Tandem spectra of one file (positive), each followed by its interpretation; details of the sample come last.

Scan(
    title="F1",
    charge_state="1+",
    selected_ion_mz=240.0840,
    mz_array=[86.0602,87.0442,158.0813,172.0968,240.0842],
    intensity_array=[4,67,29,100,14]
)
Composition C9H15NNaO5+; not identified further. This ion alone may not settle the call. Estimated probability 0.95. Elutes at 465 s.
Peak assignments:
- m/z 86.0602 C4H8NO+
- m/z 87.0442 C4H7O2+
- m/z 158.0813 C7H12NO3+
- m/z 172.0968 C8H14NO3+
- m/z 240.0842 precursor

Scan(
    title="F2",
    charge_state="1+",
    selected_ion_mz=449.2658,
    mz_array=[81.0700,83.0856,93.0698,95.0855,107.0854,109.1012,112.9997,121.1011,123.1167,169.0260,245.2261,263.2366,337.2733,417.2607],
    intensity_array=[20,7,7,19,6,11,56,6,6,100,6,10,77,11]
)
Likely formula C22H41O7P ([M+H]+, ion C22H42O7P+). Class: Glycerophospholipids. Estimated probability 0.96. Elutes at 322 s.
Possible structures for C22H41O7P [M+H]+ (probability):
- 0.44 CCCCCC=CCC=CCCCCCCCC(=O)OCC(O)COP(=O)(O)OC
- 0.05 CCCCCC=CCC=CCCCCCCCC(=O)OC(CO)COP(=O)(O)OC (in silico)
- 0.51 other
Peak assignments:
- m/z 81.0700 C6H9+
- m/z 83.0856 C6H11+
- m/z 93.0698 C7H9+
- m/z 95.0855 C7H11+
- m/z 107.0854 C8H11+
- m/z 109.1012 C8H13+
- m/z 112.9997 CH6O4P+
- m/z 121.1011 C9H13+
- m/z 123.1167 C9H15+
- m/z 169.0260 C4H10O5P+
- m/z 245.2261 C18H29+
- m/z 263.2366 C18H31O+
- m/z 337.2733 C21H37O3+

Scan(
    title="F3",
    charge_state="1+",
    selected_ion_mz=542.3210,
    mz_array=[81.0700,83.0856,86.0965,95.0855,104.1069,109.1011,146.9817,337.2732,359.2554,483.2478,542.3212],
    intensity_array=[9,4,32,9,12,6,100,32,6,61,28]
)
Likely formula C26H50NO7P ([M+Na]+, ion C26H50NNaO7P+). Class: Glycerophospholipids. Estimated probability 0.98. Elutes at 301 s.
Peak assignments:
- m/z 81.0700 C6H9+
- m/z 83.0856 C6H11+
- m/z 86.0965 C5H12N+
- m/z 95.0855 C7H11+
- m/z 104.1069 C5H14NO+
- m/z 109.1011 C8H13+
- m/z 146.9817 C2H5NaO4P+
- m/z 337.2732 C21H37O3+
- m/z 359.2554 C21H36NaO3+
- m/z 483.2478 C23H41NaO7P+
- m/z 542.3212 precursor

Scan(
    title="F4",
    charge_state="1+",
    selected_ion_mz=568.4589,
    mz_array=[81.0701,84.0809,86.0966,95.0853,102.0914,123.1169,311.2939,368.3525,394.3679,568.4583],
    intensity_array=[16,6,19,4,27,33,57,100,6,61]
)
Likely formula C33H61NO6 ([M+H]+, ion C33H62NO6+). Estimated probability 0.97. Elutes at 348 s.
Possible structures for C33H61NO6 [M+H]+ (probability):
- 0.22 CCCCCCCCCCCCCCCCCC(=O)OCCN1C(C)(C)CC(OC(=O)CCC(=O)O)CC1(C)C (in silico)
- 0.78 other
Peak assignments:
- m/z 81.0701 C6H9+
- m/z 84.0809 C5H10N+
- m/z 86.0966 C5H12N+
- m/z 95.0853 C7H11+
- m/z 102.0914 C5H12NO+
- m/z 123.1169 C9H15+
- m/z 311.2939 C20H39O2+
- m/z 368.3525 C23H46NO2+
- m/z 394.3679 C25H48NO2+
- m/z 568.4583 precursor

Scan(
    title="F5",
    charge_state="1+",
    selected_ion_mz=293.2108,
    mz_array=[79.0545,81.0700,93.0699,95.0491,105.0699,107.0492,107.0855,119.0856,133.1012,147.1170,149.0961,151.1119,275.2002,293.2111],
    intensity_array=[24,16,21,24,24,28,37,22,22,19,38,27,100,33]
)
Composition C18H29O3+; not identified further. Class: Fatty Acyls. Estimated probability 1.00. Elutes at 274 s.
Peak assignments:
- m/z 79.0545 C6H7+
- m/z 81.0700 C6H9+
- m/z 93.0699 C7H9+
- m/z 95.0491 C6H7O+
- m/z 105.0699 C8H9+
- m/z 107.0492 C7H7O+
- m/z 107.0855 C8H11+
- m/z 119.0856 C9H11+
- m/z 133.1012 C10H13+
- m/z 147.1170 C11H15+
- m/z 149.0961 C10H13O+
- m/z 151.1119 C10H15O+
- m/z 275.2002 C18H27O2+
- m/z 293.2111 precursor

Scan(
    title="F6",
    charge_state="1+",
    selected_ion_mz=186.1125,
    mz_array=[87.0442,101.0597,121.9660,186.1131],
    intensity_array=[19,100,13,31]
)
Composition C9H16NO3+; not identified further. Estimated probability 0.99. Elutes at 434 s.
Peak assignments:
- m/z 87.0442 C4H7O2+
- m/z 101.0597 C5H9O2+
- m/z 186.1131 precursor

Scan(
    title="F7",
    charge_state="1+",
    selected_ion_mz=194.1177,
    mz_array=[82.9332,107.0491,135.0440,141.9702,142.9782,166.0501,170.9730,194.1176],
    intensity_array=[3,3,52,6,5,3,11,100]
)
Composition C11H16NO2+; not identified further. Estimated probability 0.99. Elutes at 497 s.
Peak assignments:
- m/z 107.0491 C7H7O+
- m/z 135.0440 C8H7O2+
- m/z 194.1176 precursor

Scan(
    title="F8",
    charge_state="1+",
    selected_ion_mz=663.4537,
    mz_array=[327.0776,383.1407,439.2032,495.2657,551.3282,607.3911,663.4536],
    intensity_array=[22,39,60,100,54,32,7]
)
Neutral formula C42H63O4P ([M+H]+); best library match Tris(2,4-di-tert-butylphenyl)phosphate, SMILES O(c1ccc(C(C)(C)C)cc1C(C)(C)C)P(=O)(Oc1ccc(C(C)(C)C)cc1C(C)(C)C)Oc1ccc(C(C)(C)C)cc1C(C)(C)C. A positional isomer or stereoisomer could give the same spectrum. Elutes at 458 s.
Peak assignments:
- m/z 383.1407 C22H24O4P+
- m/z 439.2032 C26H32O4P+
- m/z 495.2657 C30H40O4P+
- m/z 551.3282 C34H48O4P+
- m/z 607.3911 C38H56O4P+
- m/z 663.4536 precursor

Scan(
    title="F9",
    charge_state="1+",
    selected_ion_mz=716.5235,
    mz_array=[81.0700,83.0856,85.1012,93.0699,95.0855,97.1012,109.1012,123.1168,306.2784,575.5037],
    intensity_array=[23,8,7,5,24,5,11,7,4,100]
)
Level 3: PE 34:2 | C39H74NO8P | [M+H]+. Sum composition; the individual chains are not resolved. Elutes at 461 s.
Peak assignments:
- m/z 81.0700 C6H9+
- m/z 83.0856 C6H11+
- m/z 85.1012 C6H13+
- m/z 93.0699 C7H9+
- m/z 95.0855 C7H11+
- m/z 97.1012 C7H13+
- m/z 109.1012 C8H13+
- m/z 123.1168 C9H15+
- m/z 306.2784 C20H36NO+
- m/z 575.5037 C37H67O4+

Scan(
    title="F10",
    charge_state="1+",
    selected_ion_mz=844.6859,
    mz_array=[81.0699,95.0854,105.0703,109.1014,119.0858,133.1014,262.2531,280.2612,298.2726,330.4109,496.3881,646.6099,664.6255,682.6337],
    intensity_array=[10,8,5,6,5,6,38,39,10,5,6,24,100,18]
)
Likely formula C48H93NO10 ([M+H]+, ion C48H94NO10+). Class: Sphingolipids. Estimated probability 0.98. Elutes at 444 s.
Peak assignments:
- m/z 81.0699 C6H9+
- m/z 95.0854 C7H11+
- m/z 105.0703 C8H9+
- m/z 109.1014 C8H13+
- m/z 119.0858 C9H11+
- m/z 133.1014 C10H13+
- m/z 262.2531 C18H32N+
- m/z 298.2726 C18H36NO2+
- m/z 664.6255 C42H82NO4+
- m/z 682.6337 C42H84NO5+

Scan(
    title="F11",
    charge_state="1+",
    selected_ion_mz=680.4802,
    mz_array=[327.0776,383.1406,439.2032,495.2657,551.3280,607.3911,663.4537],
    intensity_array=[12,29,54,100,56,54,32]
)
Tris(2,4-di-tert-butylphenyl)phosphate, CC(C)(C)c1ccc(OP(=O)(Oc2ccc(C(C)(C)C)cc2C(C)(C)C)Oc2ccc(C(C)(C)C)cc2C(C)(C)C)c(C(C)(C)C)c1 or a close isomer (C42H63O4P, [M+NH4]+). Estimated probability 0.92. Elutes at 457 s.
Possible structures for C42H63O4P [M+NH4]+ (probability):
- 0.42 Tris(2,4-di-tert-butylphenyl)phosphate, CC(C)(C)c1ccc(OP(=O)(Oc2ccc(C(C)(C)C)cc2C(C)(C)C)Oc2ccc(C(C)(C)C)cc2C(C)(C)C)c(C(C)(C)C)c1
- 0.58 other
Peak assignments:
- m/z 327.0776 C18H16O4P+
- m/z 383.1406 C22H24O4P+
- m/z 439.2032 C26H32O4P+
- m/z 495.2657 C30H40O4P+
- m/z 551.3280 C34H48O4P+
- m/z 607.3911 C38H56O4P+
- m/z 663.4537 C42H64O4P+

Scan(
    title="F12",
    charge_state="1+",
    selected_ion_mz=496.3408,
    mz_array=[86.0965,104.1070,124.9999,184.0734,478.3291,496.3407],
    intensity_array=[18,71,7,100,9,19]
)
LPC 16:0, C24H50NO7P, [M+H]+; lysophosphatidylcholine by its class-specific fragments. Branching and the place of the chain on the backbone are not determined. Elutes at 312 s.
Peak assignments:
- m/z 86.0965 C5H12N+
- m/z 104.1070 C5H14NO+
- m/z 124.9999 C2H6O4P+
- m/z 184.0734 C5H15NO4P+
- m/z 478.3291 C24H49NO6P+
- m/z 496.3407 precursor

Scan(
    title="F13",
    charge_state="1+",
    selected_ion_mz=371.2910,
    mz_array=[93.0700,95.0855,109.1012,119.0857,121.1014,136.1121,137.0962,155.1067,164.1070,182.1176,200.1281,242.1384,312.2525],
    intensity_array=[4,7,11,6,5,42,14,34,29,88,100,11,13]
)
Composition C20H39N2O4+; not identified further. Class: Fatty Acyls. Estimated probability 1.00. Elutes at 329 s.
Peak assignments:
- m/z 93.0700 C7H9+
- m/z 95.0855 C7H11+
- m/z 109.1012 C8H13+
- m/z 119.0857 C9H11+
- m/z 121.1014 C9H13+
- m/z 136.1121 C9H14N+
- m/z 137.0962 C9H13O+
- m/z 155.1067 C9H15O2+
- m/z 164.1070 C10H14NO+
- m/z 182.1176 C10H16NO2+
- m/z 200.1281 C10H18NO3+
- m/z 242.1384 C12H20NO4+
- m/z 312.2525 C18H34NO3+

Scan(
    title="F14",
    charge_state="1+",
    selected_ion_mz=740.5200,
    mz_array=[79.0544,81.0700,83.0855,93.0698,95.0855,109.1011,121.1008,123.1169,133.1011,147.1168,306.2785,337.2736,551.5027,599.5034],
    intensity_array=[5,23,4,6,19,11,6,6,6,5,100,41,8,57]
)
[M+H]+ of PE 36:4, C41H74NO8P (rule-based lipid annotation). Sum composition; the individual chains are not resolved. Elutes at 320 s.
Peak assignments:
- m/z 79.0544 C6H7+
- m/z 81.0700 C6H9+
- m/z 83.0855 C6H11+
- m/z 93.0698 C7H9+
- m/z 95.0855 C7H11+
- m/z 109.1011 C8H13+
- m/z 121.1008 C9H13+
- m/z 123.1169 C9H15+
- m/z 133.1011 C10H13+
- m/z 147.1168 C11H15+
- m/z 306.2785 C20H36NO+
- m/z 337.2736 C21H37O3+
- m/z 551.5027 C35H67O4+
- m/z 599.5034 C39H67O4+

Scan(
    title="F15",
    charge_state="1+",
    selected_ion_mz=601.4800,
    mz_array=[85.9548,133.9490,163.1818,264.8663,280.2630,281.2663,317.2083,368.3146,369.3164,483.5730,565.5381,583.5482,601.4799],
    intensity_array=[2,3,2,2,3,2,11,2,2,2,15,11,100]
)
Unknown. Elutes at 439 s.

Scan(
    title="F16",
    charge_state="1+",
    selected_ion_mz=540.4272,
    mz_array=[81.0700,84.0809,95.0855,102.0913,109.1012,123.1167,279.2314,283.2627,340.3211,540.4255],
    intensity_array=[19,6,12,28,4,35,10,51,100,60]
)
Likely formula C31H57NO6 ([M+H]+, ion C31H58NO6+). Class: Fatty Acyls. Estimated probability 0.96. Elutes at 326 s.
Possible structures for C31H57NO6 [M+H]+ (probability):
- 0.23 CCCCCCCCCCCCCCCC(=O)OCCN1C(C)(C)CC(OC(=O)CCC(=O)O)CC1(C)C (in silico)
- 0.77 other
Peak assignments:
- m/z 81.0700 C6H9+
- m/z 84.0809 C5H10N+
- m/z 95.0855 C7H11+
- m/z 102.0913 C5H12NO+
- m/z 109.1012 C8H13+
- m/z 123.1167 C9H15+
- m/z 279.2314 C18H31O2+
- m/z 283.2627 C18H35O2+
- m/z 340.3211 C21H42NO2+
- m/z 540.4255 precursor

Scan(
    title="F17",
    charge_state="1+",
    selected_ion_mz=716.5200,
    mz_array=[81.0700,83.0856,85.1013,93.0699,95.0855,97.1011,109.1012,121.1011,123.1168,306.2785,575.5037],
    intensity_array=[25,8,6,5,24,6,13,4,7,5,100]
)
Level 3: PE 34:2 | C39H74NO8P | [M+H]+. Elutes at 331 s.
Peak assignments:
- m/z 81.0700 C6H9+
- m/z 83.0856 C6H11+
- m/z 85.1013 C6H13+
- m/z 93.0699 C7H9+
- m/z 95.0855 C7H11+
- m/z 97.1011 C7H13+
- m/z 109.1012 C8H13+
- m/z 121.1011 C9H13+
- m/z 123.1168 C9H15+
- m/z 306.2785 C20H36NO+
- m/z 575.5037 C37H67O4+

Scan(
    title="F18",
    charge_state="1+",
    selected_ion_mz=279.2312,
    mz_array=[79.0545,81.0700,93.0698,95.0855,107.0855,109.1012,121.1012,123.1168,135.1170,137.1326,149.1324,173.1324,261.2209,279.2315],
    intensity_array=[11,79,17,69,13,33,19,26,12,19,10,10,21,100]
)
FA 18:3, C18H30O2, [M+H]+ (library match). The chain is known only by its carbons and double bonds. Elutes at 293 s.
Peak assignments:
- m/z 79.0545 C6H7+
- m/z 81.0700 C6H9+
- m/z 93.0698 C7H9+
- m/z 95.0855 C7H11+
- m/z 107.0855 C8H11+
- m/z 109.1012 C8H13+
- m/z 121.1012 C9H13+
- m/z 123.1168 C9H15+
- m/z 135.1170 C10H15+
- m/z 137.1326 C10H17+
- m/z 149.1324 C11H17+
- m/z 261.2209 C18H29O+
- m/z 279.2315 precursor

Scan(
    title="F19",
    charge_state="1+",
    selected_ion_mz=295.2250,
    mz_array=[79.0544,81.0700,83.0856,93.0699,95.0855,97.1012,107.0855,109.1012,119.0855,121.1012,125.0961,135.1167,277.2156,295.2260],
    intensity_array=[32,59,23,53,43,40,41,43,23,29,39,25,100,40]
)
Composition C18H31O3+; not identified further. Estimated probability 1.00. Elutes at 291 s.
Peak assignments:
- m/z 79.0544 C6H7+
- m/z 81.0700 C6H9+
- m/z 83.0856 C6H11+
- m/z 93.0699 C7H9+
- m/z 95.0855 C7H11+
- m/z 97.1012 C7H13+
- m/z 107.0855 C8H11+
- m/z 109.1012 C8H13+
- m/z 119.0855 C9H11+
- m/z 121.1012 C9H13+
- m/z 125.0961 C8H13O+
- m/z 135.1167 C10H15+
- m/z 277.2156 C18H29O2+
- m/z 295.2260 precursor

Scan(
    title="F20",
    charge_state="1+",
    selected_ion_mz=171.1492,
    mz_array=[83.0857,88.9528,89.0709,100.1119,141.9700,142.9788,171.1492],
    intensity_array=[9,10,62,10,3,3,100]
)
Likely formula C9H18N2O ([M+H]+, ion C9H19N2O+). Estimated probability 0.93. Elutes at 540 s.
Possible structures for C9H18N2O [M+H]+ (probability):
- 0.04 2-amino-N-cyclohexylpropanamide, CC(N)C(=O)NC1CCCCC1
- 0.04 2-(methylamino)-N-(1-methylcyclopentyl)acetamide, CNCC(=O)NC1(C)CCCC1
- 0.04 1-Cyclohexyl-3-ethylurea, CCNC(=O)NC1CCCCC1
- 0.88 other
Peak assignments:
- m/z 83.0857 C6H11+
- m/z 89.0709 C3H9N2O+
- m/z 100.1119 C6H14N+
- m/z 171.1492 precursor

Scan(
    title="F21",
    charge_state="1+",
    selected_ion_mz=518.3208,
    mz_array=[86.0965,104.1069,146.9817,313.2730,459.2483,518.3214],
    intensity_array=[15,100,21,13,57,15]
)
Lipid LPC 16:0 (C24H50NO7P, [M+Na]+), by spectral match. The spectrum gives chain length, not branching or attachment site. Class: lysophosphatidylcholine. Elutes at 307 s.
Peak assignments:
- m/z 86.0965 C5H12N+
- m/z 104.1069 C5H14NO+
- m/z 146.9817 C2H5NaO4P+
- m/z 313.2730 C19H37O3+
- m/z 459.2483 C21H41NaO7P+
- m/z 518.3214 precursor

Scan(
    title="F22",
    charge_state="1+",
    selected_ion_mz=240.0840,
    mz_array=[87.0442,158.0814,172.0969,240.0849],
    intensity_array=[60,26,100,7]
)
Likely formula C9H15NO5 ([M+Na]+, ion C9H15NNaO5+). Class: Carboxylic acids and derivatives. This ion alone may not settle the call. Estimated probability 0.92. Elutes at 425 s.
Peak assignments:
- m/z 87.0442 C4H7O2+
- m/z 158.0814 C7H12NO3+
- m/z 172.0969 C8H14NO3+
- m/z 240.0849 precursor

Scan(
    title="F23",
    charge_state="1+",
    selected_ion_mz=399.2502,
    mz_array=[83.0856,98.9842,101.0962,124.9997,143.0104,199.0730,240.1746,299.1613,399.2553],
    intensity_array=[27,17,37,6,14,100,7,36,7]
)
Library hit: Tri(butoxyethyl)phosphate; C18H39O7P; [M+H]+; CCCCOCCOP(=O)(OCCOCCCC)OCCOCCCC. Belongs to Organic phosphoric acids and derivatives. Elutes at 317 s.
Peak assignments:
- m/z 83.0856 C6H11+
- m/z 98.9842 H4O4P+
- m/z 101.0962 C6H13O+
- m/z 124.9997 C2H6O4P+
- m/z 143.0104 C2H8O5P+
- m/z 199.0730 C6H16O5P+
- m/z 299.1613 C12H28O6P+
- m/z 399.2553 precursor

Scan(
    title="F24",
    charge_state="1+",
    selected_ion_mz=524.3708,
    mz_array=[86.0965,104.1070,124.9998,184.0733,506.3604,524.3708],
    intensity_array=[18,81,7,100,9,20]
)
Level 3: LPC 18:0 | C26H54NO7P | [M+H]+. Branching and the place of the chain on the backbone are not determined. Elutes at 325 s.
Peak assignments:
- m/z 86.0965 C5H12N+
- m/z 104.1070 C5H14NO+
- m/z 124.9998 C2H6O4P+
- m/z 184.0733 C5H15NO4P+
- m/z 506.3604 C26H53NO6P+
- m/z 524.3708 precursor

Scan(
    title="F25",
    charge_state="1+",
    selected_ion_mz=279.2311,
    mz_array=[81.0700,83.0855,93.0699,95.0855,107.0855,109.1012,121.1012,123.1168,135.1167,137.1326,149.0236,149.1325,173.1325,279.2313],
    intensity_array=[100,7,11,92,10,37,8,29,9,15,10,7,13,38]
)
C18H30O2, seen as [M+H]+: FA 18:3. Elutes at 338 s.
Peak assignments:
- m/z 81.0700 C6H9+
- m/z 83.0855 C6H11+
- m/z 93.0699 C7H9+
- m/z 95.0855 C7H11+
- m/z 107.0855 C8H11+
- m/z 109.1012 C8H13+
- m/z 121.1012 C9H13+
- m/z 123.1168 C9H15+
- m/z 135.1167 C10H15+
- m/z 137.1326 C10H17+
- m/z 149.1325 C11H17+
- m/z 279.2313 precursor

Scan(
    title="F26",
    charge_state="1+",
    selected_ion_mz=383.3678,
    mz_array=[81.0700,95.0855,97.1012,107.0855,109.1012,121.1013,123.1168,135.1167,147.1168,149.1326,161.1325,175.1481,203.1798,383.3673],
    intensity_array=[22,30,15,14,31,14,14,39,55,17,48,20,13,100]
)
Composition C28H47+; not identified further. Class: Steroids and steroid derivatives. Estimated probability 1.00. Elutes at 462 s.
Possible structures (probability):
- 0.26 Campesterol, CC(C)C(C)CCC(C)C1CCC2C3CC=C4CC(O)CCC4(C)C3CCC12C as [M+H-H2O]+
- 0.04 6alpha-hydroxycampestanol, CC(C)C(C)CCC(C)C1CCC2C3CC(O)C4CC(O)CCC4(C)C3CCC12C as [M+H-2H2O]+
- 0.70 other
Peak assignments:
- m/z 81.0700 C6H9+
- m/z 95.0855 C7H11+
- m/z 97.1012 C7H13+
- m/z 107.0855 C8H11+
- m/z 109.1012 C8H13+
- m/z 121.1013 C9H13+
- m/z 123.1168 C9H15+
- m/z 135.1167 C10H15+
- m/z 147.1168 C11H15+
- m/z 149.1326 C11H17+
- m/z 161.1325 C12H17+
- m/z 175.1481 C13H19+
- m/z 203.1798 C15H23+
- m/z 383.3673 precursor

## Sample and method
Source: Zea mays, Bacillus subtilis
Instrument: Q-Exactive
Preparation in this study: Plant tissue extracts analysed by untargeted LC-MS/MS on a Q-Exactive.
Run details: material: seed; time: time point T4
Study: Corn Time Laps II
